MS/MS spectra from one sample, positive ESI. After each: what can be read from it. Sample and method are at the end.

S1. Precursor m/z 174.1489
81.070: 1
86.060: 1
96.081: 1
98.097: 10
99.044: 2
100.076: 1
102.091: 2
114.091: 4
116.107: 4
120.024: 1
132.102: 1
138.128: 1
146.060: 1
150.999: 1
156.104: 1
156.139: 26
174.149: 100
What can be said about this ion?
The ion is C9H20NO2+. Observed at 41 s.
Peak formulas, by exact mass: m/z 96.081 C6H10N+; m/z 98.097 C6H12N+; m/z 102.091 C5H12NO+; m/z 114.091 C6H12NO+; m/z 116.107 C6H14NO+; m/z 138.128 C9H16N+; m/z 156.139 C9H18NO+; m/z 174.149 C9H20NO2+ (precursor)

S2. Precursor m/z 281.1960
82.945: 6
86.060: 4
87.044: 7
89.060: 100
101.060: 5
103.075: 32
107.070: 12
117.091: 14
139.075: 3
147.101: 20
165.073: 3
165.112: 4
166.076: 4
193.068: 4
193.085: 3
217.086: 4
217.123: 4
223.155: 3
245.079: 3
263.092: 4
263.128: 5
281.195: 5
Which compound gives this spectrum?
Ion C13H29O6+, likely [M+H]+ of C13H28O6; structure open. Likely class: Organooxygen compounds. Observed at 248 s.
Peak formulas, by exact mass: m/z 87.044 C4H7O2+; m/z 89.060 C4H9O2+; m/z 101.060 C5H9O2+; m/z 103.075 C5H11O2+; m/z 107.070 C4H11O3+; m/z 117.091 C6H13O2+; m/z 147.101 C7H15O3+; m/z 165.112 C7H17O4+; m/z 281.195 C13H29O6+ (precursor)

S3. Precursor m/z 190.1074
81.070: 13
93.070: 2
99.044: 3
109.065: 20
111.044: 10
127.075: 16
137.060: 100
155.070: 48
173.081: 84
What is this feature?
The ion is C8H16NO4+. Observed at 177 s.
Peak formulas, by exact mass: m/z 81.070 C6H9+; m/z 109.065 C7H9O+; m/z 111.044 C6H7O2+; m/z 127.075 C7H11O2+; m/z 137.060 C8H9O2+; m/z 155.070 C8H11O3+; m/z 173.081 C8H13O4+

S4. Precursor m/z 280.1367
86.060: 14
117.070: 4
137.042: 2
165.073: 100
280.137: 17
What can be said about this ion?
Ion C15H22NO2S+, likely [M+H]+ of C15H21NO2S; structure open. Observed at 243 s.
Possible structures for C15H21NO2S [M+H]+ (probability): 2-Methyl-4'-(methylthio)-2-morpholinopropiophenone, CSc1ccc(C(=O)C(C)(C)N2CCOCC2)cc1, p=0.15; something else, p=0.85
Peak formulas, by exact mass: m/z 86.060 C4H8NO+; m/z 117.070 C9H9+; m/z 165.073 C10H13S+; m/z 280.137 C15H22NO2S+ (precursor)

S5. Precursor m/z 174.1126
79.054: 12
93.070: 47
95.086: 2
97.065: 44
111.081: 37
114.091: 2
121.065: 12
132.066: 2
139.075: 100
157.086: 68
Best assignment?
Ion C8H16NO3+, likely [M+NH4]+ of C8H12O3; structure open. Observed at 149 s.
Peak formulas, by exact mass: m/z 79.054 C6H7+; m/z 93.070 C7H9+; m/z 97.065 C6H9O+; m/z 111.081 C7H11O+; m/z 121.065 C8H9O+; m/z 139.075 C8H11O2+; m/z 157.086 C8H13O3+

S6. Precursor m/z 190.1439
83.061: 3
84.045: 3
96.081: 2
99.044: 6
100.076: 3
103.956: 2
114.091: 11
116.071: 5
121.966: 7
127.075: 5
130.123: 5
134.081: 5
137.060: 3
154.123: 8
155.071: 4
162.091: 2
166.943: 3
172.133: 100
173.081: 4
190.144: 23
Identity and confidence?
Ion C9H20NO3+, likely [M+H]+ of C9H19NO3; structure open. Observed at 55 s.
Peak formulas, by exact mass: m/z 99.044 C5H7O2+; m/z 114.091 C6H12NO+; m/z 116.071 C5H10NO2+; m/z 127.075 C7H11O2+; m/z 130.123 C7H16NO+; m/z 134.081 C5H12NO3+; m/z 154.123 C9H16NO+; m/z 172.133 C9H18NO2+; m/z 190.144 C9H20NO3+ (precursor)

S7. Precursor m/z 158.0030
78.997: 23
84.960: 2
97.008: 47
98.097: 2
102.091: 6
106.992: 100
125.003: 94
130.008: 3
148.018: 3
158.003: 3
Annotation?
Unknown. Observed at 45 s.

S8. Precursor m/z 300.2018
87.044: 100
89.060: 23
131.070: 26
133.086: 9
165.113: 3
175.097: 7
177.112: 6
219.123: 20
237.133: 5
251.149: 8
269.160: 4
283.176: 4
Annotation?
Ion C12H30NO7+, likely [M+NH4]+ of C12H26O7; structure open. Likely class: Organooxygen compounds. Observed at 215 s.
Possible structures for C12H26O7 [M+NH4]+ (probability): COC(COCCOCCOCCOCCO)OC, p=0.27; something else, p=0.73
Peak formulas, by exact mass: m/z 87.044 C4H7O2+; m/z 89.060 C4H9O2+; m/z 131.070 C6H11O3+; m/z 133.086 C6H13O3+; m/z 219.123 C10H19O5+; m/z 237.133 C10H21O6+; m/z 251.149 C11H23O6+; m/z 269.160 C11H25O7+; m/z 283.176 C12H27O7+

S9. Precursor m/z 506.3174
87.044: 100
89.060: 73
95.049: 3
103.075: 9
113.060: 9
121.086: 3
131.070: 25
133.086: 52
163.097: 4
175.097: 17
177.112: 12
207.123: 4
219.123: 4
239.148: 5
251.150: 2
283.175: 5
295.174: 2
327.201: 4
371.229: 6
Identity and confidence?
Ion C21H48NO12+, likely [M+NH4]+ of C21H44O12; structure open. Likely class: Organooxygen compounds. Observed at 244 s.
Peak formulas, by exact mass: m/z 87.044 C4H7O2+; m/z 89.060 C4H9O2+; m/z 103.075 C5H11O2+; m/z 113.060 C6H9O2+; m/z 131.070 C6H11O3+; m/z 133.086 C6H13O3+; m/z 175.097 C8H15O4+; m/z 177.112 C8H17O4+; m/z 207.123 C9H19O5+; m/z 219.123 C10H19O5+; m/z 239.148 C10H23O6+; m/z 283.175 C12H27O7+; m/z 371.229 C16H35O9+

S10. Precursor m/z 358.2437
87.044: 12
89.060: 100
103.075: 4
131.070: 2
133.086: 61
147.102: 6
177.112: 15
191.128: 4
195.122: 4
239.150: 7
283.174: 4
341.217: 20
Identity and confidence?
Ion C15H36NO8+, likely [M+NH4]+ of C15H32O8; structure open. Likely class: Organooxygen compounds. Observed at 220 s.
Possible structures for C15H32O8 [M+NH4]+ (probability): COCCOCCOCCOCCOCCOCCOCCO, p=0.30; OCCCOCCOCCOCCOCCOCCOCCO, p=0.19; CC(O)COCCOCCOCCOCCOCCOCCO, p=0.17; CC(CO)OCCOCCOCCOCCOCCOCCO (in silico), p=0.03; something else, p=0.31
Peak formulas, by exact mass: m/z 87.044 C4H7O2+; m/z 89.060 C4H9O2+; m/z 133.086 C6H13O3+; m/z 147.102 C7H15O3+; m/z 177.112 C8H17O4+; m/z 195.122 C8H19O5+; m/z 239.150 C10H23O6+; m/z 341.217 C15H33O8+

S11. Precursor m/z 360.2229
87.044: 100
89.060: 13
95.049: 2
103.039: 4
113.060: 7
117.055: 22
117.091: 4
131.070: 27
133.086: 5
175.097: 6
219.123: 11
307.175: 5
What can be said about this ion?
The ion is C14H34NO9+. This ion alone may not settle the call. Observed at 179 s.
Peak formulas, by exact mass: m/z 87.044 C4H7O2+; m/z 89.060 C4H9O2+; m/z 103.039 C4H7O3+; m/z 113.060 C6H9O2+; m/z 117.055 C5H9O3+; m/z 131.070 C6H11O3+; m/z 133.086 C6H13O3+; m/z 175.097 C8H15O4+; m/z 307.175 C14H27O7+

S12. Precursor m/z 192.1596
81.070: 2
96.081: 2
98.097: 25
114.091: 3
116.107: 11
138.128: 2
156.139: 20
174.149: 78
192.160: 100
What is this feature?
Putatively Triisopropanolamine (C9H21NO3, [M+H]+): N(CC(C)O)(CC(C)O)CC(C)O. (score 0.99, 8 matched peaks). Observed at 54 s.
Peak formulas, by exact mass: m/z 81.070 C6H9+; m/z 96.081 C6H10N+; m/z 98.097 C6H12N+; m/z 114.091 C6H12NO+; m/z 116.107 C6H14NO+; m/z 138.128 C9H16N+; m/z 156.139 C9H18NO+; m/z 174.149 C9H20NO2+; m/z 192.160 C9H22NO3+ (precursor)

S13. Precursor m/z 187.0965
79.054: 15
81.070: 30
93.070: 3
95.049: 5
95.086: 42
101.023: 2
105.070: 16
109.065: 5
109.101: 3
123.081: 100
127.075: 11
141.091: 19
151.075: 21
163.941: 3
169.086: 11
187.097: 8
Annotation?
The ion is C9H15O4+. Observed at 226 s.
Peak formulas, by exact mass: m/z 79.054 C6H7+; m/z 81.070 C6H9+; m/z 95.049 C6H7O+; m/z 95.086 C7H11+; m/z 105.070 C8H9+; m/z 109.065 C7H9O+; m/z 127.075 C7H11O2+; m/z 141.091 C8H13O2+; m/z 151.075 C9H11O2+; m/z 169.086 C9H13O3+; m/z 187.097 C9H15O4+ (precursor)

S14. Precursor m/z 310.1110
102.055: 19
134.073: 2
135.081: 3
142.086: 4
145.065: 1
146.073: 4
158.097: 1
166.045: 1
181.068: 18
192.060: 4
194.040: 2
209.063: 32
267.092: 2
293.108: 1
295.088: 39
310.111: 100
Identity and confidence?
Ion C15H20NO4S+, likely [M+H]+ of C15H19NO4S; structure open. Observed at 246 s.
Peak formulas, by exact mass: m/z 102.055 C4H8NO2+; m/z 135.081 C9H11O+; m/z 142.086 C7H12NO2+; m/z 181.068 C10H13OS+; m/z 209.063 C11H13O2S+; m/z 295.088 C14H17NO4S+•; m/z 310.111 C15H20NO4S+ (precursor)

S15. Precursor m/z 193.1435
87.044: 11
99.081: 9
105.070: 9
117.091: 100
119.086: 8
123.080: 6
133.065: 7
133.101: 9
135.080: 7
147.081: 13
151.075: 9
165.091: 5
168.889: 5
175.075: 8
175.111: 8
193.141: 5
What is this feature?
Ion C9H21O4+, likely [M+H]+ of C9H20O4; structure open. Likely class: Organooxygen compounds. Observed at 195 s.
Peak formulas, by exact mass: m/z 87.044 C4H7O2+; m/z 99.081 C6H11O+; m/z 105.070 C8H9+; m/z 117.091 C6H13O2+

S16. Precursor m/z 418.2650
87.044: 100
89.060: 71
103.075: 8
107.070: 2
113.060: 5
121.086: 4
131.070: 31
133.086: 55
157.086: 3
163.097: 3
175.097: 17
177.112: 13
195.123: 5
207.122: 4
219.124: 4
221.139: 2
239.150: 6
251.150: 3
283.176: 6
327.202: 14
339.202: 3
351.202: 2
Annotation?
Ion C17H40NO10+, likely [M+NH4]+ of C17H36O10; structure open. Observed at 217 s.
Peak formulas, by exact mass: m/z 87.044 C4H7O2+; m/z 89.060 C4H9O2+; m/z 103.075 C5H11O2+; m/z 113.060 C6H9O2+; m/z 131.070 C6H11O3+; m/z 133.086 C6H13O3+; m/z 175.097 C8H15O4+; m/z 177.112 C8H17O4+; m/z 195.123 C8H19O5+; m/z 239.150 C10H23O6+; m/z 283.176 C12H27O7+; m/z 327.202 C14H31O8+

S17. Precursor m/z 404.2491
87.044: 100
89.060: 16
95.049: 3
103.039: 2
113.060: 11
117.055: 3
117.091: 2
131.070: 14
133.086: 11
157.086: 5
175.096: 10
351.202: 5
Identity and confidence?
The ion is C16H38NO10+. This ion alone may not settle the call. Observed at 196 s.
Peak formulas, by exact mass: m/z 87.044 C4H7O2+; m/z 89.060 C4H9O2+; m/z 113.060 C6H9O2+; m/z 131.070 C6H11O3+; m/z 133.086 C6H13O3+; m/z 157.086 C8H13O3+; m/z 175.096 C8H15O4+; m/z 351.202 C16H31O8+

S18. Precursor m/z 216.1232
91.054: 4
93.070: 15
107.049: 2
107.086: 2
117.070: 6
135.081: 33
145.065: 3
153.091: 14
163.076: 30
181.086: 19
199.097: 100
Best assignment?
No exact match. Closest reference: Isolactarorufin, CC1(C)CC2C(C1)C(C)(O)C13CC1(COC3=O)C2O ([M+NH4]+ 284.1856), shifted by -68.0626 (-C5H8). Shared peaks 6, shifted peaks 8. That gives C10H14O4 ([M+NH4]+). The link is tentative. Observed at 211 s.
Peak formulas, by exact mass: m/z 91.054 C7H7+; m/z 93.070 C7H9+; m/z 107.049 C7H7O+; m/z 107.086 C8H11+; m/z 117.070 C9H9+; m/z 135.081 C9H11O+; m/z 145.065 C10H9O+; m/z 153.091 C9H13O2+; m/z 163.076 C10H11O2+; m/z 181.086 C10H13O3+; m/z 199.097 C10H15O4+

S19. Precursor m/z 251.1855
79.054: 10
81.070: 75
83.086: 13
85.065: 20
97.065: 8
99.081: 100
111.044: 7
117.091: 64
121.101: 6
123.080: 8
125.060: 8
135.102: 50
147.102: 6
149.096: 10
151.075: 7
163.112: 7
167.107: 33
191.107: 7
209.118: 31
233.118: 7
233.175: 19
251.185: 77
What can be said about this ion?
[M+H]+ of C12H26O5. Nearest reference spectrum 2,2'-(Oxydimethanediyl)bis(2-ethylpropane-1,3-diol), C(O)C(CC)(CO)COCC(CC)(CO)CO; the fit is partial, so an isomer is as likely. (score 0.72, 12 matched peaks). Observed at 249 s.
Peak formulas, by exact mass: m/z 81.070 C6H9+; m/z 83.086 C6H11+; m/z 85.065 C5H9O+; m/z 99.081 C6H11O+; m/z 117.091 C6H13O2+; m/z 135.102 C6H15O3+; m/z 147.102 C7H15O3+; m/z 233.175 C12H25O4+; m/z 251.185 C12H27O5+ (precursor)

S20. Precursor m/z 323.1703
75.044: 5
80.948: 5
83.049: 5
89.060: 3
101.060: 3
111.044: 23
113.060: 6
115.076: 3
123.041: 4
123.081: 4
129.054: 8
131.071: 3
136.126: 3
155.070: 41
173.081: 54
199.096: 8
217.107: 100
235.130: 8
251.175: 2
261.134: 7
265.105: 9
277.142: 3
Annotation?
The ion is C14H27O8+. Likely class: Fatty Acyls. Observed at 247 s.
Peak formulas, by exact mass: m/z 75.044 C3H7O2+; m/z 83.049 C5H7O+; m/z 111.044 C6H7O2+; m/z 113.060 C6H9O2+; m/z 129.054 C6H9O3+; m/z 155.070 C8H11O3+; m/z 173.081 C8H13O4+; m/z 217.107 C10H17O5+; m/z 261.134 C12H21O6+

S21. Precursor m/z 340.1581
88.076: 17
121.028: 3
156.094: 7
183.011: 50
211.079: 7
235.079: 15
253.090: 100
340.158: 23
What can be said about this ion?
Tentative composition C17H26NO4S+. Observed at 191 s.
Peak formulas, by exact mass: m/z 88.076 C4H10NO+; m/z 183.011 C8H7O3S+; m/z 211.079 C11H15O2S+; m/z 235.079 C13H15O2S+; m/z 253.090 C13H17O3S+; m/z 340.158 C17H26NO4S+ (precursor)

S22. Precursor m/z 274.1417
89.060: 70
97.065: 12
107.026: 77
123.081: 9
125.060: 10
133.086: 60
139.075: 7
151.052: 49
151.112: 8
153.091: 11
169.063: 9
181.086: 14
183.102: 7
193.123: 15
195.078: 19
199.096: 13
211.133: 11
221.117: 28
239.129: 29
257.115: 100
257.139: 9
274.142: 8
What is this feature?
The ion is C10H25ClNO5+. Likely class: Organooxygen compounds. Observed at 244 s.
Peak formulas, by exact mass: m/z 89.060 C4H9O2+; m/z 97.065 C6H9O+; m/z 107.026 C4H8ClO+; m/z 125.060 C7H9O2+; m/z 133.086 C6H13O3+; m/z 139.075 C8H11O2+; m/z 169.063 C6H14ClO3+; m/z 195.078 C8H16ClO3+; m/z 257.115 C10H22ClO5+; m/z 274.142 C10H25ClNO5+ (precursor)

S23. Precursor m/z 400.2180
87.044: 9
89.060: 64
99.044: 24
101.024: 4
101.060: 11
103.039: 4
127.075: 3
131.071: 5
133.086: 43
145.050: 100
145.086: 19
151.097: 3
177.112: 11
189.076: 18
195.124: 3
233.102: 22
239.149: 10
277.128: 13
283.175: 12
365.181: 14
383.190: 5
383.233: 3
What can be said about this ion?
Ion C16H34NO10+, likely [M+NH4]+ of C16H30O10; structure open. Observed at 233 s.
Possible structures for C16H30O10 [M+NH4]+ (probability): O=C(O)CCC(=O)OCCOCCOCCOCCOCCOCCO (in silico), p=0.14; O=C(O)CCOCCOCCOCCOCCOCCOCCC(=O)O, p=0.03; something else, p=0.83
Peak formulas, by exact mass: m/z 87.044 C4H7O2+; m/z 89.060 C4H9O2+; m/z 99.044 C5H7O2+; m/z 101.024 C4H5O3+; m/z 101.060 C5H9O2+; m/z 103.039 C4H7O3+; m/z 131.071 C6H11O3+; m/z 133.086 C6H13O3+; m/z 145.050 C6H9O4+; m/z 145.086 C7H13O3+; m/z 177.112 C8H17O4+; m/z 189.076 C8H13O5+; m/z 239.149 C10H23O6+; m/z 283.175 C12H27O7+; m/z 365.181 C16H29O9+

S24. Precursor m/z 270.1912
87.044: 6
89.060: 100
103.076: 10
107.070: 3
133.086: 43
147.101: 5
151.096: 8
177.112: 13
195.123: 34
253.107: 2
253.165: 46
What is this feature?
Ion C11H28NO6+, likely [M+NH4]+ of C11H24O6; structure open. Likely class: Organooxygen compounds. Observed at 178 s.
Possible structures for C11H24O6 [M+NH4]+ (probability): CC(CO)OCCOCCOCCOCCO (in silico), p=0.10; CC(O)COCCOCCOCCOCCO, p=0.10; 2,5,8,11,14-Pentaoxahexadecan-16-ol, COCCOCCOCCOCCOCCO, p=0.07; something else, p=0.73
Peak formulas, by exact mass: m/z 87.044 C4H7O2+; m/z 89.060 C4H9O2+; m/z 103.076 C5H11O2+; m/z 133.086 C6H13O3+; m/z 147.101 C7H15O3+; m/z 151.096 C6H15O4+; m/z 177.112 C8H17O4+; m/z 195.123 C8H19O5+; m/z 253.165 C11H25O6+

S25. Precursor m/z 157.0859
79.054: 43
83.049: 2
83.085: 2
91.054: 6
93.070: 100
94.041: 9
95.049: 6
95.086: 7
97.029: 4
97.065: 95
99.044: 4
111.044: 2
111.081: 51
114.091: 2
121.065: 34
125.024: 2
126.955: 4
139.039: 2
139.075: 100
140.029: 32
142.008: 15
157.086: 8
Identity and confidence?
The ion is C8H13O3+. Observed at 143 s.
Peak formulas, by exact mass: m/z 79.054 C6H7+; m/z 91.054 C7H7+; m/z 93.070 C7H9+; m/z 95.049 C6H7O+; m/z 95.086 C7H11+; m/z 97.065 C6H9O+; m/z 111.081 C7H11O+; m/z 121.065 C8H9O+; m/z 139.075 C8H11O2+; m/z 157.086 C8H13O3+ (precursor)

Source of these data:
Source given for the study: Ocean Environmental Samples
Acquired on: Q Exactive
Run details: method: Q Exactive LC-MS
Dataset: 220420 PlumesBlooms EnvMetabOrbi
